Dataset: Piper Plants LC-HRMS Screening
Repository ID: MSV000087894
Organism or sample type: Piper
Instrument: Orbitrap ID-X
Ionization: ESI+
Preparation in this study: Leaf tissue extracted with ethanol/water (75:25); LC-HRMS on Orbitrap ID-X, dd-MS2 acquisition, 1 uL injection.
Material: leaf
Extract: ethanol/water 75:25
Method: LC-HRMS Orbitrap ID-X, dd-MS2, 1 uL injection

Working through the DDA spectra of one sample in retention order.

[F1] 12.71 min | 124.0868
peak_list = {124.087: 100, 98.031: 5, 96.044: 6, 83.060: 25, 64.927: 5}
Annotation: Composition C6H10N3+; not identified further. Estimated probability 0.99.
Peak formulas, by exact mass: 124.087 precursor | 83.060 C4H7N2+ (C2H3N lost)

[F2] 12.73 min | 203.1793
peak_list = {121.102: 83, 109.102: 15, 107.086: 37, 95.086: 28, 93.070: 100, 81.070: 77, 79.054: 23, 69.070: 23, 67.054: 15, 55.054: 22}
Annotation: Composition C15H23+; not identified further. Estimated probability 1.00.
Peak formulas, by exact mass: 121.102 C9H13+ (C6H10 lost) | 109.102 C8H13+ (C7H10 lost) | 107.086 C8H11+ (C7H12 lost) | 95.086 C7H11+ | 93.070 C7H9+ | 81.070 C6H9+ | 79.054 C6H7+ | 69.070 C5H9+ | 67.054 C5H7+ | 55.054 C4H7+

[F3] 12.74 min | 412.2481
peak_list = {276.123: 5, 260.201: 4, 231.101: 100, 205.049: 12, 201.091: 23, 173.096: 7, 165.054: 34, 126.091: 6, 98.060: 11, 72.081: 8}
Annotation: Composition C25H34NO4+; not identified further. Estimated probability 0.99.
Peak formulas, by exact mass: 276.123 C15H18NO4+ | 231.101 C14H15O3+ | 205.049 C11H9O4+ | 201.091 C13H13O2+ | 173.096 C12H13O+ | 165.054 C9H9O3+ | 126.091 C7H12NO+ | 98.060 C5H8NO+ | 72.081 C4H10N+

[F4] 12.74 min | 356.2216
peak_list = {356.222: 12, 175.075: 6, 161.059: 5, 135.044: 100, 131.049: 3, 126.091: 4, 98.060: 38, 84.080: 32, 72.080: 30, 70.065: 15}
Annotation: Composition C22H30NO3+; not identified further. Likely class: Benzodioxoles. Estimated probability 1.00.
Peak formulas, by exact mass: 356.222 precursor | 175.075 C11H11O2+ | 161.059 C10H9O2+ | 135.044 C8H7O2+ | 126.091 C7H12NO+ | 98.060 C5H8NO+ | 84.080 C5H10N+ | 72.080 C4H10N+ | 70.065 C4H8N+

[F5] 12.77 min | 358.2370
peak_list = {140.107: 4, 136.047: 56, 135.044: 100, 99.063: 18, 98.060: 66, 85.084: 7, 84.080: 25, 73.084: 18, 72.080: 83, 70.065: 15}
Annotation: C22H32NO3+; most likely C22H31NO3 as [M+H]+. No structure assigned. Likely class: Benzodioxoles. Estimated probability 0.95.
Structure candidates for C22H31NO3 [M+H]+, most likely first: 21% O=C(CCCCCCCCC=Cc1ccc2c(c1)OCO2)N1CCCC1 (in silico) | 79% something else
Peak formulas, by exact mass: 140.107 C8H14NO+ | 135.044 C8H7O2+ | 98.060 C5H8NO+ | 84.080 C5H10N+ | 72.080 C4H10N+ | 70.065 C4H8N+

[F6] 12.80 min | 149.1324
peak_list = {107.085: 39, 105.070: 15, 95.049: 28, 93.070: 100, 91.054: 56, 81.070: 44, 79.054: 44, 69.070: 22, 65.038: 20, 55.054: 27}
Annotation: Composition C11H17+; not identified further. Estimated probability 1.00.
Peak formulas, by exact mass: 107.085 C8H11+ (C3H6 lost) | 105.070 C8H9+ (C3H8 lost) | 93.070 C7H9+ (C4H8 lost) | 91.054 C7H7+ (C4H10 lost) | 81.070 C6H9+ (C5H8 lost) | 79.054 C6H7+ (C5H10 lost) | 69.070 C5H9+ (C6H8 lost) | 65.038 C5H5+ (C6H12 lost) | 55.054 C4H7+ (C7H10 lost)

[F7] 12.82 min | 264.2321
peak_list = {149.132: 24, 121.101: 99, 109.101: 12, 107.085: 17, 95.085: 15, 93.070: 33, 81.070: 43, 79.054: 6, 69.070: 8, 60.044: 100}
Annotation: Composition C17H30NO+; not identified further. Likely class: Prenol lipids. Estimated probability 1.00.
Structure candidates for C17H29NO [M+H]+, most likely first: 16% CC(=O)NC1(C)CCC(C(C)=CC=CC(C)C)CC1 | 6% CC(=O)NC(C)(CCC=C(C)C)C1CC=C(C)CC1 (in silico) | 4% CC(=O)NC12CCCC(C)(CCC3C1CC3(C)C)C2 | 74% something else
Peak formulas, by exact mass: 149.132 C11H17+ | 121.101 C9H13+ | 109.101 C8H13+ | 107.085 C8H11+ | 95.085 C7H11+ | 93.070 C7H9+ | 81.070 C6H9+ | 79.054 C6H7+ | 69.070 C5H9+ | 60.044 C2H6NO+

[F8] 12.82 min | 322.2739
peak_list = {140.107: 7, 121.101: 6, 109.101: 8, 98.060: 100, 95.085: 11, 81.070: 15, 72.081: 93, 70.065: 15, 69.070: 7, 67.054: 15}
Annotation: C20H36NO2+; most likely C20H35NO2 as [M+H]+. No structure assigned. Estimated probability 0.85.
Peak formulas, by exact mass: 140.107 C8H14NO+ | 121.101 C9H13+ | 109.101 C8H13+ | 98.060 C5H8NO+ | 95.085 C7H11+ | 81.070 C6H9+ | 72.081 C4H10N+ | 70.065 C4H8N+ | 69.070 C5H9+ | 67.054 C5H7+

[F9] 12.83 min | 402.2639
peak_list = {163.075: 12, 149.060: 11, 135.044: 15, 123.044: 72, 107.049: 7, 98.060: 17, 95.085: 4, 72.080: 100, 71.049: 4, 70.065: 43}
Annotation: Ion formula probably C24H36NO4+. Estimated probability 0.82.
Peak formulas, by exact mass: 163.075 C10H11O2+ | 149.060 C9H9O2+ | 135.044 C8H7O2+ | 123.044 C7H7O2+ | 107.049 C7H7O+ | 98.060 C5H8NO+ | 95.085 C7H11+ | 72.080 C4H10N+ | 71.049 C4H7O+ | 70.065 C4H8N+

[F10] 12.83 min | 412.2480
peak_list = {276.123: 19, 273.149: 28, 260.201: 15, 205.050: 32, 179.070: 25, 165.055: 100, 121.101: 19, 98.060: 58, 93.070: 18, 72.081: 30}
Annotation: Composition C25H34NO4+; not identified further. Estimated probability 0.97.
Peak formulas, by exact mass: 276.123 C15H18NO4+ | 273.149 C17H21O3+ | 260.201 C17H26NO+ | 205.050 C11H9O4+ | 179.070 C10H11O3+ | 165.055 C9H9O3+ | 121.101 C9H13+ | 98.060 C5H8NO+ | 93.070 C7H9+ | 72.081 C4H10N+

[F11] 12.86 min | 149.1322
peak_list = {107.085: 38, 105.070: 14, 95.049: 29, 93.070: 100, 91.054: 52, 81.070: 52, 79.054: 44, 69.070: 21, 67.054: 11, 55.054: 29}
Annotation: Composition C11H17+; not identified further. Estimated probability 1.00.
Peak formulas, by exact mass: 107.085 C8H11+ (C3H6 lost) | 105.070 C8H9+ (C3H8 lost) | 93.070 C7H9+ (C4H8 lost) | 91.054 C7H7+ (C4H10 lost) | 81.070 C6H9+ (C5H8 lost) | 79.054 C6H7+ (C5H10 lost) | 69.070 C5H9+ (C6H8 lost) | 67.054 C5H7+ (C6H10 lost) | 55.054 C4H7+ (C7H10 lost)

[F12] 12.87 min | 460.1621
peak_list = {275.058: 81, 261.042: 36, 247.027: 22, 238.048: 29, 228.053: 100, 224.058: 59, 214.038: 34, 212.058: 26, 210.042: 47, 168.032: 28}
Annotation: No confident match or formula.

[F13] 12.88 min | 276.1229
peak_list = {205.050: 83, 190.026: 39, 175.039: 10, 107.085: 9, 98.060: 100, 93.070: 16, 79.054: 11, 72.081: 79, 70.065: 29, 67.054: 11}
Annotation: Composition C15H18NO4+; not identified further. Estimated probability 1.00.
Peak formulas, by exact mass: 205.050 C11H9O4+ (C4H9N lost) | 190.026 C10H6O4+• | 175.039 C10H7O3+ | 107.085 C8H11+ | 98.060 C5H8NO+ | 93.070 C7H9+ | 79.054 C6H7+ | 72.081 C4H10N+ | 70.065 C4H8N+ | 67.054 C5H7+

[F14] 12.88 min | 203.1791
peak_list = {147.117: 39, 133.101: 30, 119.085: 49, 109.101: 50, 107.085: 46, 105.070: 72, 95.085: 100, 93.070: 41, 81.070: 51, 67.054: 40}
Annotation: Composition C15H23+; not identified further. Estimated probability 1.00.
Peak formulas, by exact mass: 147.117 C11H15+ (C4H8 lost) | 133.101 C10H13+ (C5H10 lost) | 119.085 C9H11+ (C6H12 lost) | 109.101 C8H13+ (C7H10 lost) | 107.085 C8H11+ (C7H12 lost) | 105.070 C8H9+ (C7H14 lost) | 95.085 C7H11+ | 93.070 C7H9+ | 81.070 C6H9+ | 67.054 C5H7+

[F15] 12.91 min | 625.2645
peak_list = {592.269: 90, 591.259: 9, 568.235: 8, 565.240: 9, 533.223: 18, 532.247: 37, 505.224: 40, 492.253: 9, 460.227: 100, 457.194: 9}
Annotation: Not annotated.

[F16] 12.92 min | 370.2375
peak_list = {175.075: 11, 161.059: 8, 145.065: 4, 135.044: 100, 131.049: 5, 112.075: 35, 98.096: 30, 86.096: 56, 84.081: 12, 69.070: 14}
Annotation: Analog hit: Piperolein B | O=C(CCCCCCC=Cc1ccc2c(c1)OCO2)N1CCCCC1 | [M+H]+ | delta +26.0157 | +C2H2. Likely C23H31NO3, observed as [M+H]+. Most simply C2H2 more (two carbons and a double bond), position undetermined. The formula is firmer than the structure.
Peak formulas, by exact mass: 175.075 C11H11O2+ | 161.059 C10H9O2+ | 145.065 C10H9O+ | 135.044 C8H7O2+ | 131.049 C9H7O+ | 112.075 C6H10NO+ | 98.096 C6H12N+ | 86.096 C5H12N+ | 84.081 C5H10N+ | 69.070 C5H9+

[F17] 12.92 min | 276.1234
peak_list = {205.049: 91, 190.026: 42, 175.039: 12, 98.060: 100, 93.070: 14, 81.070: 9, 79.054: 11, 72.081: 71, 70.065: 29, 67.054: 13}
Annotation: Composition C15H18NO4+; not identified further. Estimated probability 1.00.
Peak formulas, by exact mass: 205.049 C11H9O4+ (C4H9N lost) | 190.026 C10H6O4+• | 175.039 C10H7O3+ | 98.060 C5H8NO+ | 93.070 C7H9+ | 81.070 C6H9+ | 79.054 C6H7+ | 72.081 C4H10N+ | 70.065 C4H8N+ | 67.054 C5H7+

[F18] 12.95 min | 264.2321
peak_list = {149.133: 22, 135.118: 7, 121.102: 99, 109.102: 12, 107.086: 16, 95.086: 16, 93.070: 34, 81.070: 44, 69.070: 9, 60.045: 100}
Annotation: Composition C17H30NO+; not identified further. Estimated probability 1.00.
Structure candidates for C17H29NO [M+H]+, most likely first: 16% CC(=O)NC1(C)CCC(C(C)=CC=CC(C)C)CC1 | 6% CC(=O)NC(C)(CCC=C(C)C)C1CC=C(C)CC1 (in silico) | 4% CC(=O)NC12CCCC(C)(CCC3C1CC3(C)C)C2 | 74% something else
Peak formulas, by exact mass: 121.102 C9H13+ | 109.102 C8H13+ | 107.086 C8H11+ | 95.086 C7H11+ | 93.070 C7H9+ | 81.070 C6H9+ | 69.070 C5H9+ | 60.045 C2H6NO+

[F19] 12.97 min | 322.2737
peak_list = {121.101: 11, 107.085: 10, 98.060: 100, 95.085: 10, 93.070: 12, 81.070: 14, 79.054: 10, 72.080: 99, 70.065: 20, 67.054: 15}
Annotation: C20H36NO2+; most likely C20H35NO2 as [M+H]+. No structure assigned. Estimated probability 0.86.
Peak formulas, by exact mass: 121.101 C9H13+ | 107.085 C8H11+ | 98.060 C5H8NO+ | 95.085 C7H11+ | 93.070 C7H9+ | 81.070 C6H9+ | 79.054 C6H7+ | 72.080 C4H10N+ | 70.065 C4H8N+ | 67.054 C5H7+

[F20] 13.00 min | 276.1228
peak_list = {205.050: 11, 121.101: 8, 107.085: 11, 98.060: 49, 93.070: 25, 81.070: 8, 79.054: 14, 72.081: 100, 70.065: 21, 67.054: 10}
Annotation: Composition C15H18NO4+; not identified further. Estimated probability 1.00.
Peak formulas, by exact mass: 205.050 C11H9O4+ (C4H9N lost) | 121.101 C9H13+ | 107.085 C8H11+ | 98.060 C5H8NO+ | 93.070 C7H9+ | 81.070 C6H9+ | 79.054 C6H7+ | 72.081 C4H10N+ | 70.065 C4H8N+ | 67.054 C5H7+

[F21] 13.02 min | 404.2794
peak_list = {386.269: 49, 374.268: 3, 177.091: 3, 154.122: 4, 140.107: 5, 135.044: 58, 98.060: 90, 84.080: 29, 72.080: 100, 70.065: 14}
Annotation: C24H38NO4+; most likely C24H37NO4 as [M+H]+. No structure assigned. Likely class: Benzodioxoles. Estimated probability 1.00.
Peak formulas, by exact mass: 386.269 C24H36NO3+ (H2O lost) | 140.107 C8H14NO+ | 135.044 C8H7O2+ | 98.060 C5H8NO+ | 84.080 C5H10N+ | 72.080 C4H10N+ | 70.065 C4H8N+

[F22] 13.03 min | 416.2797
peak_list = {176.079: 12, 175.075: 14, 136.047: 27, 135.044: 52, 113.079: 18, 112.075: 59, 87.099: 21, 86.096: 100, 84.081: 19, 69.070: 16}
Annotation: C25H38NO4+; most likely C25H37NO4 as [M+H]+. No structure assigned. Estimated probability 0.95.
Peak formulas, by exact mass: 175.075 C11H11O2+ | 135.044 C8H7O2+ | 112.075 C6H10NO+ | 86.096 C5H12N+ | 84.081 C5H10N+ | 69.070 C5H9+

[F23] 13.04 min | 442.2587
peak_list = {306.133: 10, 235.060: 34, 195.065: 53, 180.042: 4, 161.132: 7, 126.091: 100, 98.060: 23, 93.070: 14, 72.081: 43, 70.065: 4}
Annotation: Composition C26H36NO5+; not identified further. Estimated probability 0.94.
Peak formulas, by exact mass: 306.133 C16H20NO5+ | 235.060 C12H11O5+ | 195.065 C10H11O4+ | 161.132 C12H17+ | 126.091 C7H12NO+ | 98.060 C5H8NO+ | 93.070 C7H9+ | 72.081 C4H10N+ | 70.065 C4H8N+

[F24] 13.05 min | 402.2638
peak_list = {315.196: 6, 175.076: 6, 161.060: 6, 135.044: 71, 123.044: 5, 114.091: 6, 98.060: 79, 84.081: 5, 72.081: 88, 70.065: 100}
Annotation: C24H36NO4+; most likely C24H35NO4 as [M+H]+. No structure assigned. Estimated probability 0.97.
Peak formulas, by exact mass: 315.196 C20H27O3+ (C4H9NO lost) | 175.076 C11H11O2+ | 161.060 C10H9O2+ | 135.044 C8H7O2+ | 123.044 C7H7O2+ | 114.091 C6H12NO+ | 98.060 C5H8NO+ | 84.081 C5H10N+ | 72.081 C4H10N+ | 70.065 C4H8N+

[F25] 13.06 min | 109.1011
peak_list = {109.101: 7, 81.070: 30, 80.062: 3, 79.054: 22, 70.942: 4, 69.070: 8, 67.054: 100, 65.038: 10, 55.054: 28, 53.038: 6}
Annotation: Composition C8H13+; not identified further. Estimated probability 1.00.
Peak formulas, by exact mass: 109.101 precursor | 81.070 C6H9+ (C2H4 lost) | 79.054 C6H7+ (C2H6 lost) | 69.070 C5H9+ (C3H4 lost) | 67.054 C5H7+ (C3H6 lost) | 65.038 C5H5+ (C3H8 lost) | 55.054 C4H7+ (C4H6 lost) | 53.038 C4H5+ (C4H8 lost)

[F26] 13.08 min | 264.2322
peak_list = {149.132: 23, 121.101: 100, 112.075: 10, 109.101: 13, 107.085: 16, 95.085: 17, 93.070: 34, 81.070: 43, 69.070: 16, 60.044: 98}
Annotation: Composition C17H30NO+; not identified further. Estimated probability 1.00.
Structure candidates for C17H29NO [M+H]+, most likely first: 16% CC(=O)NC1(C)CCC(C(C)=CC=CC(C)C)CC1 | 6% CC(=O)NC(C)(CCC=C(C)C)C1CC=C(C)CC1 (in silico) | 4% CC(=O)NC12CCCC(C)(CCC3C1CC3(C)C)C2 | 74% something else
Peak formulas, by exact mass: 149.132 C11H17+ | 121.101 C9H13+ | 112.075 C6H10NO+ | 109.101 C8H13+ | 107.085 C8H11+ | 95.085 C7H11+ | 93.070 C7H9+ | 81.070 C6H9+ | 69.070 C5H9+ | 60.044 C2H6NO+

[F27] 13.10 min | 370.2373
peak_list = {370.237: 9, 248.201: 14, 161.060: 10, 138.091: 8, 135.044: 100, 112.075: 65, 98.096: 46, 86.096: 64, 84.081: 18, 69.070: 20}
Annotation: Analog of Piperolein B (O=C(CCCCCCC=Cc1ccc2c(c1)OCO2)N1CCCCC1); mass difference +26.0157, +C2H2. Ion C23H32NO3+, neutral C23H31NO3. Reads as C2H2 more (two carbons and a double bond). Treat the relationship as a lead only.
Peak formulas, by exact mass: 370.237 precursor | 248.201 C16H26NO+ | 161.060 C10H9O2+ | 138.091 C8H12NO+ | 135.044 C8H7O2+ | 112.075 C6H10NO+ | 98.096 C6H12N+ | 86.096 C5H12N+ | 84.081 C5H10N+ | 69.070 C5H9+

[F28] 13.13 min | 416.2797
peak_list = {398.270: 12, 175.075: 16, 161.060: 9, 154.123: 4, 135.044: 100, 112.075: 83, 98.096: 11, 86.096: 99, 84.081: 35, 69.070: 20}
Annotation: C25H38NO4+; most likely C25H37NO4 as [M+H]+. No structure assigned. Estimated probability 0.99.
Peak formulas, by exact mass: 175.075 C11H11O2+ | 161.060 C10H9O2+ | 154.123 C9H16NO+ | 135.044 C8H7O2+ | 112.075 C6H10NO+ | 98.096 C6H12N+ | 86.096 C5H12N+ | 84.081 C5H10N+ | 69.070 C5H9+

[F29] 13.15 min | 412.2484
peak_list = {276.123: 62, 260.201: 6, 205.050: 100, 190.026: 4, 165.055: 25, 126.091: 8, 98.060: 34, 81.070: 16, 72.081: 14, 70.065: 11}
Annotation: C25H34NO4+; most likely C25H33NO4 as [M+H]+. No structure assigned. Estimated probability 0.90.
Peak formulas, by exact mass: 276.123 C15H18NO4+ | 260.201 C17H26NO+ | 205.050 C11H9O4+ | 165.055 C9H9O3+ | 126.091 C7H12NO+ | 98.060 C5H8NO+ | 81.070 C6H9+ | 72.081 C4H10N+ | 70.065 C4H8N+

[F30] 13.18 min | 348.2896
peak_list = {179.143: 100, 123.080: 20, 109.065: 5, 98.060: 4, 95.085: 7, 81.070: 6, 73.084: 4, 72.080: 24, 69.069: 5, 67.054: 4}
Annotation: Composition C22H38NO2+; not identified further. Estimated probability 0.99.
Peak formulas, by exact mass: 179.143 C12H19O+ | 123.080 C8H11O+ | 109.065 C7H9O+ | 98.060 C5H8NO+ | 95.085 C7H11+ | 81.070 C6H9+ | 72.080 C4H10N+ | 69.069 C5H9+

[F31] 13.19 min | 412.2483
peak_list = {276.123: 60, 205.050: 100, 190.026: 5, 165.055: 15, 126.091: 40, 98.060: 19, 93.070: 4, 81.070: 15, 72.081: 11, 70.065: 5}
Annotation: C25H34NO4+; most likely C25H33NO4 as [M+H]+. No structure assigned. Estimated probability 0.91.
Peak formulas, by exact mass: 276.123 C15H18NO4+ | 205.050 C11H9O4+ | 165.055 C9H9O3+ | 126.091 C7H12NO+ | 98.060 C5H8NO+ | 81.070 C6H9+ | 72.081 C4H10N+ | 70.065 C4H8N+

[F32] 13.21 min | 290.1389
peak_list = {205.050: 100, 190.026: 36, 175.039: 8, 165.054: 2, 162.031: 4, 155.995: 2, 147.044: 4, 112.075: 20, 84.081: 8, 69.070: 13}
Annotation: Composition C16H20NO4+; not identified further. Estimated probability 1.00.
Peak formulas, by exact mass: 205.050 C11H9O4+ (C5H11N lost) | 190.026 C10H6O4+• | 175.039 C10H7O3+ | 112.075 C6H10NO+ | 84.081 C5H10N+ | 69.070 C5H9+

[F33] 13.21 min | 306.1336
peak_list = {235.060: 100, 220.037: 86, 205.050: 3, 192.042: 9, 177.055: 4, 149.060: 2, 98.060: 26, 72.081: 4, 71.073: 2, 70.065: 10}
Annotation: Composition C16H20NO5+; not identified further. Estimated probability 1.00.
Peak formulas, by exact mass: 235.060 C12H11O5+ (C4H9N lost) | 220.037 C11H8O5+• | 98.060 C5H8NO+ | 70.065 C4H8N+

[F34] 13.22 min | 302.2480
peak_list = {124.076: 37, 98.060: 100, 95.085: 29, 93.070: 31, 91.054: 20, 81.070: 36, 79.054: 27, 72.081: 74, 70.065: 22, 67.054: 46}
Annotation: Composition C20H32NO+; not identified further. Estimated probability 1.00.
Peak formulas, by exact mass: 124.076 C7H10NO+ | 98.060 C5H8NO+ | 95.085 C7H11+ | 93.070 C7H9+ | 91.054 C7H7+ | 81.070 C6H9+ | 79.054 C6H7+ | 72.081 C4H10N+ | 70.065 C4H8N+ | 67.054 C5H7+

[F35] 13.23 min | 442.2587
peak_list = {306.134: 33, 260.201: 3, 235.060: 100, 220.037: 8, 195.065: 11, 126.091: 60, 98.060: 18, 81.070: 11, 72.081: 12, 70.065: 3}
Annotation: Composition C26H36NO5+; not identified further. Estimated probability 0.94.
Peak formulas, by exact mass: 306.134 C16H20NO5+ | 235.060 C12H11O5+ | 195.065 C10H11O4+ | 126.091 C7H12NO+ | 98.060 C5H8NO+ | 81.070 C6H9+ | 72.081 C4H10N+

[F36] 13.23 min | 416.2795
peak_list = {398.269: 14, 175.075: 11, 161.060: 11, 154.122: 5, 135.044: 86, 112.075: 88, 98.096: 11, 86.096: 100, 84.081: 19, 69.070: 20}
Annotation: C25H38NO4+; most likely C25H37NO4 as [M+H]+. No structure assigned. Estimated probability 0.99.
Peak formulas, by exact mass: 398.269 C25H36NO3+ (H2O lost) | 175.075 C11H11O2+ | 161.060 C10H9O2+ | 154.122 C9H16NO+ | 135.044 C8H7O2+ | 112.075 C6H10NO+ | 98.096 C6H12N+ | 86.096 C5H12N+ | 84.081 C5H10N+ | 69.070 C5H9+

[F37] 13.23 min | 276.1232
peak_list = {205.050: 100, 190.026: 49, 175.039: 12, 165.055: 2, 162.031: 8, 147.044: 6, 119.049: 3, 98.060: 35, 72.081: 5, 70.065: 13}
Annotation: Composition C15H18NO4+; not identified further. Estimated probability 1.00.
Peak formulas, by exact mass: 205.050 C11H9O4+ (C4H9N lost) | 190.026 C10H6O4+• | 175.039 C10H7O3+ | 147.044 C9H7O2+ | 98.060 C5H8NO+ | 72.081 C4H10N+ | 70.065 C4H8N+

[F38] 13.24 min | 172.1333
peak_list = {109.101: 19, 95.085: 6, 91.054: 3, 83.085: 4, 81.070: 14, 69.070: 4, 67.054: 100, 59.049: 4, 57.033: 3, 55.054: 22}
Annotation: Composition C9H18NO2+; not identified further. Estimated probability 0.99.
Peak formulas, by exact mass: 109.101 C8H13+ (CH5NO2 lost) | 95.085 C7H11+ (C2H7NO2 lost) | 81.070 C6H9+ (C3H9NO2 lost) | 67.054 C5H7+ | 59.049 C3H7O+ | 55.054 C4H7+
